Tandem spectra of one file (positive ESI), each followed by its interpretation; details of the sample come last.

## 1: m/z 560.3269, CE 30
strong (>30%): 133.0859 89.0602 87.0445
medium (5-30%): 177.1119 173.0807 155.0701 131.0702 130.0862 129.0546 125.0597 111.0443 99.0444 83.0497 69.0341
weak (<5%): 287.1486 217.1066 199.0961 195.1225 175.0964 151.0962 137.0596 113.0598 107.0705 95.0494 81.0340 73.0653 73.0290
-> C24H50NO13+; most likely C24H46O13 as [M+NH4]+. No structure assigned. (p = 0.98). Elutes at 70 s.
Peaks:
- 177.1119 C8H17O4+
- 173.0807 C8H13O4+
- 155.0701 C8H11O3+
- 137.0596 C8H9O2+
- 133.0859 C6H13O3+
- 131.0702 C6H11O3+
- 129.0546 C6H9O3+
- 125.0597 C7H9O2+
- 111.0443 C6H7O2+
- 99.0444 C5H7O2+
- 89.0602 C4H9O2+
- 87.0445 C4H7O2+
- 83.0497 C5H7O+
- 73.0290 C3H5O2+
- 69.0341 C4H5O+

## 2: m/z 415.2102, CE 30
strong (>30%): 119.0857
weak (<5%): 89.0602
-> Ion formula C24H31O6+; adduct and structure open. (p = 0.92). Elutes at 69 s.
Candidates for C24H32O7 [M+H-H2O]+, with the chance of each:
- Schizandrin, COc1cc2c(c(OC)c1OC)-c1c(cc(OC)c(OC)c1OC)CC(C)(O)C(C)C2: 0.27
- other: 0.73
Peaks:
- 119.0857 C9H11+

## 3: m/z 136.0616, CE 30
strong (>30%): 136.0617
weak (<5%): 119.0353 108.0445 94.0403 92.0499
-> Ion formula C5H6N5+; adduct and structure open. Likely class: Imidazopyrimidines. (p = 1.00). Elutes at 69 s.
Peaks:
- 136.0617 C5H6N5+ precursor
- 119.0353 C5H3N4+ loss of NH3
- 94.0403 C4H4N3+ loss of CH2N2

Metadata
Species: Mus musculus
Acquired on: Thermo Q Exactive HF-X Orbitrap
Genotype: hepatic Pptc7 knockout
Material: Liver
Treatment: fasting 18 h
Extract: acetonitrile/methanol/water 4/4/2
Method: HILIC positive mode
Sample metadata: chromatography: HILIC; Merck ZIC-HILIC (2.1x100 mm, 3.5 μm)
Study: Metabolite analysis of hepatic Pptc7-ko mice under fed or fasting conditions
